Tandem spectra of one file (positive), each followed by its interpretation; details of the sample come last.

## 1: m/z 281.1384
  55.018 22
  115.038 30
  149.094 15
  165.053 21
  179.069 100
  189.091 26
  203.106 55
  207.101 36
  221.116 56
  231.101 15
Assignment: The ion is C15H21O5+. (p = 0.99). It comes off at 30.6 min.
Fragment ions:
  231.101 = C14H15O3+ (loss of CH6O2)
  221.116 = C13H17O3+ (loss of C2H4O2)
  207.101 = C12H15O3+ (loss of C3H6O2)
  203.106 = C13H15O2+ (loss of C2H6O3)
  189.091 = C12H13O2+ (loss of C3H8O3)
  179.069 = C10H11O3+
  115.038 = C5H7O3+
  55.018 = C3H3O+

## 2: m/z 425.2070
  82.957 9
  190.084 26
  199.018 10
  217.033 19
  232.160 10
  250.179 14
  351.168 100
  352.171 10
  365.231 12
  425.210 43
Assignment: [M+H]+ of C24H28N2O5: benazepril, CCOC(=O)C(CCc1ccccc1)NC1CCc2ccccc2N(CC(=O)O)C1=O, or an isomer much like it. Class: Carboxylic acids and derivatives. (p = 0.98). It comes off at 30.1 min.
Chance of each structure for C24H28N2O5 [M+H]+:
  benazepril, CCOC(=O)C(CCc1ccccc1)NC1CCc2ccccc2N(CC(=O)O)C1=O 0.98
  something else 0.02
Fragment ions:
  425.210 = C24H29N2O5+ (precursor)
  351.168 = C21H23N2O3+ (loss of C3H6O2)
  250.179 = C15H24NO2+

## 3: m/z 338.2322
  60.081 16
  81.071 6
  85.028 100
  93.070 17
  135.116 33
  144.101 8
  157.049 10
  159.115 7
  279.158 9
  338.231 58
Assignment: CAR 12:3, C19H31NO4, [M+H]+; acylcarnitine by its class-specific fragments. It comes off at 28.9 min.
Fragment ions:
  338.231 = C19H32NO4+ (precursor)
  279.158 = C16H23O4+ (loss of C3H9N)
  157.049 = C7H9O4+
  144.101 = C7H14NO2+
  135.116 = C10H15+
  93.070 = C7H9+
  85.028 = C4H5O2+
  60.081 = C3H10N+

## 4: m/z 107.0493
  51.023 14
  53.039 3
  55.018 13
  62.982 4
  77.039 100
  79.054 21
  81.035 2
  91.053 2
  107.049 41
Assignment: The ion is C7H7O+. (p = 1.00). It comes off at 28.7 min.
Fragment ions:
  107.049 = C7H7O+ (precursor)
  79.054 = C6H7+ (loss of CO)
  77.039 = C6H5+ (loss of CH2O)
  55.018 = C3H3O+ (loss of C4H4)
  51.023 = C4H3+ (loss of C3H4O)

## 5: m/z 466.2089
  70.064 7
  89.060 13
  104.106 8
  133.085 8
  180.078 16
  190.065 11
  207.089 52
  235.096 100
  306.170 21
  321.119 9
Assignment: C24H28N5O5+; most likely C24H27N5O5 as [M+H]+. No structure assigned. Class: Carboxylic acids and derivatives. (p = 0.92). It comes off at 30.0 min.
Chance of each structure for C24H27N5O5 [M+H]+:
  CC(C)C(C(=O)O)N(Cc1ccc(-c2ccccc2-c2nn[nH]n2)cc1)C(=O)CCCC(=O)O (in silico) 0.22
  something else 0.78
Fragment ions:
  321.119 = C14H17N4O5+
  207.089 = C11H13NO3+•
  190.065 = C14H8N+
  180.078 = C10H12O3+•

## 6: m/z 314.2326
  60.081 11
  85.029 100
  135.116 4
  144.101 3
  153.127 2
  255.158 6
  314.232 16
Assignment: The ion is C17H32NO4+. Class: Fatty Acyls. (p = 1.00). It comes off at 29.1 min.
Fragment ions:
  314.232 = C17H32NO4+ (precursor)
  255.158 = C14H23O4+ (loss of C3H9N)
  135.116 = C10H15+
  85.029 = C4H5O2+
  60.081 = C3H10N+

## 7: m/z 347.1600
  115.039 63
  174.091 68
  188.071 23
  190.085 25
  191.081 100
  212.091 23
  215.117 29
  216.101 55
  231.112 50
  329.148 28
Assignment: Best ion formula, uncertain: C18H23N2O5+. (p = 0.75). It comes off at 27.8 min.
Fragment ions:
  329.148 = C18H21N2O4+ (loss of H2O)
  231.112 = C13H15N2O2+
  216.101 = C13H14NO2+
  215.117 = C13H15N2O+
  212.091 = C10H14NO4+
  191.081 = C10H11N2O2+
  190.085 = C11H12NO2+
  188.071 = C11H10NO2+
  174.091 = C11H12NO+
  115.039 = C5H7O3+

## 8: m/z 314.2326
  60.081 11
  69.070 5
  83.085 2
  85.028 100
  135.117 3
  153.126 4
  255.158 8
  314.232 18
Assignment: The ion is C17H32NO4+. Class: Fatty Acyls. (p = 1.00). It comes off at 28.5 min.
Fragment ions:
  314.232 = C17H32NO4+ (precursor)
  255.158 = C14H23O4+ (loss of C3H9N)
  85.028 = C4H5O2+
  69.070 = C5H9+
  60.081 = C3H10N+

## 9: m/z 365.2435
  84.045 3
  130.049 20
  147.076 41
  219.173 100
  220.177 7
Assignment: C20H33N2O4+; most likely C20H32N2O4 as [M+H]+. No structure assigned. (p = 0.99). It comes off at 30.5 min.
Chance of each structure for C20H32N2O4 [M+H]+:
  CC(C)(C)c1cc(CNC(CCC(N)=O)C(=O)O)cc(C(C)(C)C)c1O (in silico) 0.22
  something else 0.78
Fragment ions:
  219.173 = C15H23O+
  147.076 = C5H11N2O3+
  130.049 = C5H8NO3+

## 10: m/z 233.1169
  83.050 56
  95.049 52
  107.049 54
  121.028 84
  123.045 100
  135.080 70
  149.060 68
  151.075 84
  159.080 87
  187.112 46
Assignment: The ion is C14H17O3+. (p = 0.99). It comes off at 28.9 min.
Fragment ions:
  187.112 = C13H15O+ (loss of CH2O2)
  159.080 = C11H11O+ (loss of C3H6O2)
  151.075 = C9H11O2+ (loss of C5H6O)
  149.060 = C9H9O2+ (loss of C5H8O)
  135.080 = C9H11O+ (loss of C5H6O2)
  123.045 = C7H7O2+
  121.028 = C7H5O2+
  107.049 = C7H7O+
  95.049 = C6H7O+
  83.050 = C5H7O+

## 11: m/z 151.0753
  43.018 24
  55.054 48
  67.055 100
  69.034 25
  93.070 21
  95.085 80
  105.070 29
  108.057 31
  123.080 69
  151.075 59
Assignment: The ion is C9H11O2+. (p = 1.00). It comes off at 29.2 min.
Fragment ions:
  151.075 = C9H11O2+ (precursor)
  123.080 = C8H11O+ (loss of CO)
  108.057 = C7H8O+•
  105.070 = C8H9+ (loss of CH2O2)
  95.085 = C7H11+ (loss of C2O2)
  93.070 = C7H9+ (loss of C2H2O2)
  69.034 = C4H5O+ (loss of C5H6O)
  67.055 = C5H7+ (loss of C4H4O2)
  55.054 = C4H7+ (loss of C5H4O2)
  43.018 = C2H3O+

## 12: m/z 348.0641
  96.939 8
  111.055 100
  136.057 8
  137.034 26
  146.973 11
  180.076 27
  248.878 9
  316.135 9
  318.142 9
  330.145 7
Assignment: C15H14N3O5S+; most likely C15H13N3O5S as [M+H]+. No structure assigned. Class: Benzothiazines. (p = 0.98). It comes off at 27.6 min.
Chance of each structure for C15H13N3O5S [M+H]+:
  5'-Hydroxypiroxicam, CN1C(C(=O)Nc2ccc(O)cn2)=C(O)c2ccccc2S1(=O)=O 0.47
  CN1C(C(=O)Nc2cc(=O)cc[nH]2)=C(O)c2ccccc2S1(=O)=O 0.04
  CN1C(C(=O)Nc2cccc(=O)[nH]2)=C(O)c2ccccc2S1(=O)=O 0.04
  CN1C(C(=O)Nc2ncccc2O)=C(O)c2ccccc2S1(=O)=O 0.03
  something else 0.42
Fragment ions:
  180.076 = C8H10N3O2+
  137.034 = C6H5N2O2+
  111.055 = C5H7N2O+

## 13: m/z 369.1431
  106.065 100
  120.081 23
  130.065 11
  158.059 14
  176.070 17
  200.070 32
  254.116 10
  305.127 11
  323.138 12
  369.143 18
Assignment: C20H21N2O5+; most likely C20H20N2O5 as [M+H]+. No structure assigned. Class: Carboxylic acids and derivatives. (p = 0.99). It comes off at 27.3 min.
Chance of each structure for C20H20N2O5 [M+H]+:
  O=C(O)CC(N=Cc1ccccc1)C(=O)NC(Cc1ccccc1)C(=O)O (in silico) 0.13
  O=C(O)CC1NC(c2ccccc2)N(C(Cc2ccccc2)C(=O)O)C1=O (in silico) 0.05
  something else 0.82
Fragment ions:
  369.143 = C20H21N2O5+ (precursor)
  323.138 = C19H19N2O3+ (loss of CH2O2)
  305.127 = C19H17N2O2+ (loss of CH2O2 + H2O)
  254.116 = C16H16NO2+
  200.070 = C12H10NO2+
  176.070 = C10H10NO2+
  158.059 = C10H8NO+
  130.065 = C9H8N+
  120.081 = C8H10N+
  106.065 = C7H8N+

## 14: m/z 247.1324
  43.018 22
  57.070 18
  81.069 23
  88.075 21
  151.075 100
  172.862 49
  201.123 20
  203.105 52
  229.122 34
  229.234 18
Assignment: The ion is C15H19O3+. (p = 0.99). It comes off at 29.3 min.
Fragment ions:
  229.122 = C15H17O2+ (loss of H2O)
  203.105 = C13H15O2+ (loss of C2H4O)
  151.075 = C9H11O2+ (loss of C6H8O)
  81.069 = C6H9+
  57.070 = C4H9+
  43.018 = C2H3O+

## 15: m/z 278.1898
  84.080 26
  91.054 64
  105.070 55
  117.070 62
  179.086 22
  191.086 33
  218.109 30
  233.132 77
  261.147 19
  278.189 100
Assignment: The ion is C20H24N+. Class: Dibenzocycloheptenes. (p = 1.00). It comes off at 28.8 min.
Fragment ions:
  278.189 = C20H24N+ (precursor)
  233.132 = C18H17+ (loss of C2H7N)
  218.109 = C17H14+•
  191.086 = C15H11+ (loss of C5H13N)
  117.070 = C9H9+
  105.070 = C8H9+
  91.054 = C7H7+
  84.080 = C5H10N+

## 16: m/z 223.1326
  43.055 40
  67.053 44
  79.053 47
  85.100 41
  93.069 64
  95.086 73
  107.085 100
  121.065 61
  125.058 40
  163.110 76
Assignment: The ion is C13H19O3+. (p = 0.99). It comes off at 29.8 min.
Fragment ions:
  121.065 = C8H9O+
  107.085 = C8H11+
  95.086 = C7H11+
  93.069 = C7H9+
  85.100 = C6H13+
  43.055 = C3H7+

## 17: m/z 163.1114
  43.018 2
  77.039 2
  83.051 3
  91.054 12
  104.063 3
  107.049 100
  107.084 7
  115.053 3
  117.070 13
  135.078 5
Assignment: The ion is C11H15O+. (p = 1.00). It comes off at 28.7 min.
Chance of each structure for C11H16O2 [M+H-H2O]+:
  1-(4-ethoxyphenyl)propan-1-ol, CCOc1ccc(C(O)CC)cc1 0.16
  something else 0.84
Fragment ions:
  117.070 = C9H9+ (loss of C2H6O)
  107.049 = C7H7O+ (loss of C4H8)
  91.054 = C7H7+ (loss of C4H8O)

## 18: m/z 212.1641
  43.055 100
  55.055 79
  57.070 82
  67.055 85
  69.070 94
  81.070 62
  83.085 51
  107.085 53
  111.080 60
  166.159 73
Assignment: The ion is C12H22NO2+. (p = 0.99). It comes off at 29.4 min.
Fragment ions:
  166.159 = C11H20N+ (loss of CH2O2)
  111.080 = C7H11O+
  107.085 = C8H11+
  83.085 = C6H11+
  81.070 = C6H9+
  69.070 = C5H9+
  67.055 = C5H7+
  57.070 = C4H9+
  55.055 = C4H7+
  43.055 = C3H7+

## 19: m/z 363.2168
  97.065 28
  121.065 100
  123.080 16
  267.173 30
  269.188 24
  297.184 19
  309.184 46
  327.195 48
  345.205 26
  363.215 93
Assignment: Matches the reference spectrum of Hydrocortisone. Formula C21H30O5, ion [M+H]+, structure C12=CC(=O)CCC1(C)C1C(O)CC3(C)C(CCC3(O)C(=O)CO)C1CC2. It comes off at 28.3 min.
Fragment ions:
  363.215 = C21H31O5+ (precursor)
  345.205 = C21H29O4+ (loss of H2O)
  327.195 = C21H27O3+ (loss of 2 H2O)
  309.184 = C21H25O2+ (loss of 3 H2O)
  297.184 = C20H25O2+ (loss of CH6O3)
  267.173 = C19H23O+ (loss of C2H8O4)
  123.080 = C8H11O+
  121.065 = C8H9O+
  97.065 = C6H9O+

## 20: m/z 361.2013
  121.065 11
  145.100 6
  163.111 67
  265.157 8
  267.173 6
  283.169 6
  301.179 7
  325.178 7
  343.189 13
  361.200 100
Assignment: Putatively Cortisone (C21H28O5, [M+H]+): CC12CCC(=O)C=C1CCC1C2C(=O)CC2(C)C1CCC2(O)C(=O)CO A positional isomer or stereoisomer could give the same spectrum. It comes off at 27.7 min.
Fragment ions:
  361.200 = C21H29O5+ (precursor)
  343.189 = C21H27O4+ (loss of H2O)
  325.178 = C21H25O3+ (loss of 2 H2O)
  301.179 = C19H25O3+ from *C1(O)CCC2C3CCC4=CC(=O)CCC4(C)C3C(=O)CC21C
  283.169 = C19H23O2+ (loss of C2H6O3)
  267.173 = C19H23O+ (loss of C2H6O4)
  265.157 = C19H21O+ (loss of C2H8O4)
  163.111 = C11H15O+
  145.100 = C11H13+
  121.065 = C8H9O+

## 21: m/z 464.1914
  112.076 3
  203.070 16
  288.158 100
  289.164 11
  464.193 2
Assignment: C23H30NO9+; most likely C23H29NO9 as [M+H]+. No structure assigned. Class: Organooxygen compounds. (p = 0.96). It comes off at 27.5 min.
Chance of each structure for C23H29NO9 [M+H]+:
  COc1cc(C=CC=CC(=O)N2CCCCC2)ccc1OC1OC(C(=O)O)C(O)C(O)C1O (in silico) 0.21
  COc1ccc(C=CC=CC(=O)N2CCCCC2)cc1OC1OC(C(=O)O)C(O)C(O)C1O (in silico) 0.03
  something else 0.76
Fragment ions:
  464.193 = C23H30NO9+ (precursor)
  288.158 = C17H22NO3+
  203.070 = C12H11O3+

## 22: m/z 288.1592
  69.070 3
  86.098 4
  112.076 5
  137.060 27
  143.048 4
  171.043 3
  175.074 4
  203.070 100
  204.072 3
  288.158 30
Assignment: The ion is C17H22NO3+. (p = 1.00). It comes off at 27.6 min.
Fragment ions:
  288.158 = C17H22NO3+ (precursor)
  203.070 = C12H11O3+ (loss of C5H11N)
  137.060 = C8H9O2+
  112.076 = C6H10NO+

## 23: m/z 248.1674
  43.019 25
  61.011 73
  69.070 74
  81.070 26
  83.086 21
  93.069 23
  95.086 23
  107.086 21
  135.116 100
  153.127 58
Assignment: The ion is C12H26NO2S+. This ion alone may not settle the call. (p = 0.92). It comes off at 29.7 min.
Fragment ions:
  153.127 = C10H17O+ (loss of C2H9NOS)
  135.116 = C10H15+
  107.086 = C8H11+
  95.086 = C7H11+
  93.069 = C7H9+
  83.086 = C6H11+
  81.070 = C6H9+
  69.070 = C5H9+
  61.011 = C2H5S+
  43.019 = C2H3O+

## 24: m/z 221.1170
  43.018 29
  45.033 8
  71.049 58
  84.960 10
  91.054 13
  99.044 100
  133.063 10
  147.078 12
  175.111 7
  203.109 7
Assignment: C13H17O3+; most likely C13H16O3 as [M+H]+. No structure assigned. (p = 0.92). It comes off at 27.7 min.
Fragment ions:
  175.111 = C12H15O+ (loss of CH2O2)
  99.044 = C5H7O2+
  91.054 = C7H7+
  71.049 = C4H7O+
  45.033 = C2H5O+
  43.018 = C2H3O+

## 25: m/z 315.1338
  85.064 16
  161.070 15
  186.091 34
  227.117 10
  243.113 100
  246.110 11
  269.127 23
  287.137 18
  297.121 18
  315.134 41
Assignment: The ion is C17H19N2O4+. (p = 0.98). It comes off at 27.3 min.
Fragment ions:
  315.134 = C17H19N2O4+ (precursor)
  297.121 = C17H17N2O3+ (loss of H2O)
  269.127 = C16H17N2O2+ (loss of CH2O2)
  243.113 = C14H15N2O2+ (loss of C3H4O2)
  227.117 = C14H15N2O+ (loss of C3H4O3)
  186.091 = C12H12NO+
  85.064 = C5H9O+

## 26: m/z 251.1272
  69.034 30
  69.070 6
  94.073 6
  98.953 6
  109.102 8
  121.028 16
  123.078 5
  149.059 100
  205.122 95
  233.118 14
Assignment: C14H19O4+; most likely C14H18O4 as [M+H]+. No structure assigned. Class: Organooxygen compounds. (p = 0.93). It comes off at 30.9 min.
Chance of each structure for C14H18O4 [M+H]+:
  5-(4-ethoxyphenyl)-3-methyl-5-oxopentanoic acid, CCOc1ccc(C(=O)CC(C)CC(=O)O)cc1 0.22
  6-(4-ethoxyphenyl)-6-oxohexanoic acid, CCOc1ccc(C(=O)CCCCC(=O)O)cc1 0.17
  something else 0.61
Fragment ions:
  233.118 = C14H17O3+ (loss of H2O)
  205.122 = C13H17O2+ (loss of CH2O2)
  149.059 = C9H9O2+
  121.028 = C7H5O2+
  109.102 = C8H13+
  69.070 = C5H9+
  69.034 = C4H5O+

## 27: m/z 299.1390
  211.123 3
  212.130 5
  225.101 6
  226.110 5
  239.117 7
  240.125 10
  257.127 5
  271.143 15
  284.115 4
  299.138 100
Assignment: Level 4: C17H18N2O3 | [M+H]+. It comes off at 28.6 min.
Fragment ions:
  299.138 = C17H19N2O3+ (precursor)
  284.115 = C16H16N2O3+•
  271.143 = C16H19N2O2+ (loss of CO)
  257.127 = C15H17N2O2+ (loss of C2H2O)
  240.125 = C15H16N2O+•
  239.117 = C15H15N2O+ (loss of C2H4O2)
  226.110 = C14H14N2O+•
  225.101 = C14H13N2O+ (loss of C3H6O2)
  212.130 = C14H16N2+•
  211.123 = C14H15N2+ (loss of C3H4O3)

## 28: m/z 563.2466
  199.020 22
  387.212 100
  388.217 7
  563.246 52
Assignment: C27H40NaO11+; most likely C27H40O11 as [M+Na]+. No structure assigned. (p = 0.98). It comes off at 30.3 min.
Chance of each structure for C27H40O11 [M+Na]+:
  Tetrahydroaldosterone-3-glucuronide, CC12CCC(OC3OC(C(=O)O)C(O)C(O)C3O)CC1CCC1C2C2CC3(C(O)O2)C(C(=O)CO)CCC13 0.17
  CC12CCC(O)CC1CCC1C2C(=O)CC2(C)C1CCC2(O)C(=O)COC1OC(C(=O)O)C(O)C(O)C1O 0.12
  something else 0.71
Fragment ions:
  563.246 = C27H40NaO11+ (precursor)
  387.212 = C21H32NaO5+
  199.020 = C6H8NaO6+

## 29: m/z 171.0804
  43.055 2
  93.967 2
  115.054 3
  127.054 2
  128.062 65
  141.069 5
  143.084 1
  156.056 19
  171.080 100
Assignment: The ion is C12H11O+. (p = 1.00). It comes off at 28.6 min.
Fragment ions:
  171.080 = C12H11O+ (precursor)
  156.056 = C11H8O+•
  141.069 = C11H9+ (loss of CH2O)
  128.062 = C10H8+•

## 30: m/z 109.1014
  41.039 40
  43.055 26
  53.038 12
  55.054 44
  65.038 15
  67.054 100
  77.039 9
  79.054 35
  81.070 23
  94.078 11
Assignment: The ion is C8H13+. (p = 0.99). It comes off at 30.1 min.
Fragment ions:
  81.070 = C6H9+ (loss of C2H4)
  79.054 = C6H7+ (loss of C2H6)
  67.054 = C5H7+ (loss of C3H6)
  65.038 = C5H5+ (loss of C3H8)
  55.054 = C4H7+ (loss of C4H6)
  53.038 = C4H5+ (loss of C4H8)
  43.055 = C3H7+ (loss of C5H6)
  41.039 = C3H5+ (loss of C5H8)

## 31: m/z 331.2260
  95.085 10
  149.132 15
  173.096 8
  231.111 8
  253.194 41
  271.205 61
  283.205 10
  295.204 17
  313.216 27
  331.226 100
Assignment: The ion is C21H31O3+. (p = 1.00). It comes off at 30.1 min.
Chance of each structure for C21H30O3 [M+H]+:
  16,17-Epoxypregnenolone, CC(=O)C12OC1CC1C3CC=C4CC(O)CCC4(C)C3CCC12C 0.06
  CC(=O)C1(O)CCC2C3CC=C4C=C(O)CCC4(C)C3CCC21C 0.05
  something else 0.89
Fragment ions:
  331.226 = C21H31O3+ (precursor)
  313.216 = C21H29O2+ (loss of H2O)
  295.204 = C21H27O+ (loss of 2 H2O)
  283.205 = C20H27O+ (loss of CH4O2)
  271.205 = C19H27O+ (loss of C2H4O2)
  253.194 = C19H25+ (loss of C2H6O3)
  173.096 = C12H13O+
  149.132 = C11H17+
  95.085 = C7H11+

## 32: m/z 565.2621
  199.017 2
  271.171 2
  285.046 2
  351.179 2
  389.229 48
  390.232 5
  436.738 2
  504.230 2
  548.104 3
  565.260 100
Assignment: C27H42NaO11+; most likely C27H42O11 as [M+Na]+. No structure assigned. Class: Steroids and steroid derivatives. (p = 0.92). It comes off at 30.7 min.
Chance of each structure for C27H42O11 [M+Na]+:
  Cortolone-3-glucuronide, CC12CC(OC3OC(C(=O)O)C(O)C(O)C3O)CCC1CCC1C2C(=O)CC2(C)C1CCC2(O)C(O)CO 0.21
  CC12CCC(O)CC1CCC1C2C(O)CC2(C)C1CCC2(O)C(=O)COC1OC(C(=O)O)C(O)C(O)C1O 0.11
  CC12CCC(OC3OC(C(=O)O)C(O)C(O)C3O)CC1CCC1C2C(O)CC2(C)C1CCC2(O)C(=O)CO 0.08
  CC12CC(=O)C(OC3OC(C(=O)O)C(O)C(O)C3O)CC1CCC1C2C(O)CC2(C)C1CCC2(O)CCO 0.05
  something else 0.55
Fragment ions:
  565.260 = C27H42NaO11+ (precursor)
  389.229 = C21H34NaO5+

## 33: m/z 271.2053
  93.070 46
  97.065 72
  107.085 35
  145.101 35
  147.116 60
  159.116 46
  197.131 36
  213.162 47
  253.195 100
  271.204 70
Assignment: The ion is C19H27O+. Class: Steroids and steroid derivatives. (p = 1.00). It comes off at 30.9 min.
Chance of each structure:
  CC12CCC3C(C=CC4=CCCCC43C)C1CCC2=O as [M+H]+ 0.25
  Dehydroepiandrosterone, CC12CCC3C(CC=C4CC(O)CCC43C)C1CCC2=O as [M+H-H2O]+ 0.10
  CC12CCC3C(C(O)C=C4CCCCC43C)C1CCC2=O as [M+H-H2O]+ 0.04
  something else 0.61
Fragment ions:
  271.204 = C19H27O+ (precursor)
  253.195 = C19H25+ (loss of H2O)
  213.162 = C16H21+ (loss of C3H6O)
  159.116 = C12H15+
  147.116 = C11H15+
  145.101 = C11H13+
  107.085 = C8H11+
  97.065 = C6H9O+
  93.070 = C7H9+

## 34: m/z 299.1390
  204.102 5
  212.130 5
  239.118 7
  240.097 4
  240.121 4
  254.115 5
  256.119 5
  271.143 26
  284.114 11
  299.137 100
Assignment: The ion is C17H19N2O3+. (p = 0.93). It comes off at 28.1 min.
Fragment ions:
  299.137 = C17H19N2O3+ (precursor)
  284.114 = C16H16N2O3+•
  271.143 = C16H19N2O2+ (loss of CO)
  256.119 = C15H16N2O2+•
  239.118 = C15H15N2O+ (loss of C2H4O2)
  212.130 = C14H16N2+•
  204.102 = C12H14NO2+ (loss of C5H5NO)

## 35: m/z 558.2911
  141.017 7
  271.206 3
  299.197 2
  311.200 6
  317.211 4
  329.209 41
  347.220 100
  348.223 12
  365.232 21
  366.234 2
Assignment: C27H44NO11+; most likely C27H40O11 as [M+NH4]+. No structure assigned. Class: Steroids and steroid derivatives. (p = 0.96). It comes off at 30.3 min.
Chance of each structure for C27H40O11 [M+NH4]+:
  CC12CCC(OC3OC(C(=O)O)C(O)C(O)C3O)CC1CCC1C2C(=O)CC2(C)C1CCC2(O)C(=O)CO 0.38
  CC12CCC(O)CC1CCC1C2C(=O)CC2(C)C1CCC2(O)C(=O)COC1OC(C(=O)O)C(O)C(O)C1O 0.21
  Tetrahydroaldosterone-3-glucuronide, CC12CCC(OC3OC(C(=O)O)C(O)C(O)C3O)CC1CCC1C2C2CC3(C(O)O2)C(C(=O)CO)CCC13 0.04
  something else 0.37
Fragment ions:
  365.232 = C21H33O5+
  347.220 = C21H31O4+
  329.209 = C21H29O3+
  141.017 = C6H5O4+

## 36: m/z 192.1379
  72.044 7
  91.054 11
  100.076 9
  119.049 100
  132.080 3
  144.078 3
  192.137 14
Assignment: The ion is C12H18NO+. Class: Benzene and substituted derivatives. (p = 1.00). It comes off at 29.9 min.
Fragment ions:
  192.137 = C12H18NO+ (precursor)
  119.049 = C8H7O+ (loss of C4H11N)
  100.076 = C5H10NO+ (loss of C7H8)
  91.054 = C7H7+
  72.044 = C3H6NO+

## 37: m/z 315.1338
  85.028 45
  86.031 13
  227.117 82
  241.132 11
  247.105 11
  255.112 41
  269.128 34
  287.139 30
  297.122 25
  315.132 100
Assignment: C17H19N2O4+; most likely C17H18N2O4 as [M+H]+. No structure assigned. (p = 0.73). It comes off at 28.0 min.
Chance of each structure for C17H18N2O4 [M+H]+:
  C=CC1=C(C)C(=O)NC1=Cc1[nH]c(C=O)c(CCC(=O)O)c1C 0.28
  C=CC1=C(C)C(=Cc2[nH]c(C=O)c(CCC(=O)O)c2C)NC1=O 0.07
  something else 0.65
Fragment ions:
  315.132 = C17H19N2O4+ (precursor)
  297.122 = C17H17N2O3+ (loss of H2O)
  287.139 = C16H19N2O3+ (loss of CO)
  269.128 = C16H17N2O2+ (loss of CH2O2)
  255.112 = C15H15N2O2+ (loss of C2H4O2)
  241.132 = C15H17N2O+ (loss of C2H2O3)
  227.117 = C14H15N2O+ (loss of C3H4O3)
  85.028 = C4H5O2+

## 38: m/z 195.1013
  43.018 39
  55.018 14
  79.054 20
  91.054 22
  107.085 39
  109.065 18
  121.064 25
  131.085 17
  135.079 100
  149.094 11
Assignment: The ion is C11H15O3+. (p = 1.00). It comes off at 29.2 min.
Fragment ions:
  135.079 = C9H11O+ (loss of C2H4O2)
  131.085 = C10H11+ (loss of CH2O2 + H2O)
  121.064 = C8H9O+ (loss of C3H6O2)
  109.065 = C7H9O+ (loss of C4H6O2)
  107.085 = C8H11+ (loss of C3H4O3)
  91.054 = C7H7+
  79.054 = C6H7+
  55.018 = C3H3O+
  43.018 = C2H3O+

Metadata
Source: Homo sapiens
Acquired on: 6545 Q-TOF LC/MS
Project: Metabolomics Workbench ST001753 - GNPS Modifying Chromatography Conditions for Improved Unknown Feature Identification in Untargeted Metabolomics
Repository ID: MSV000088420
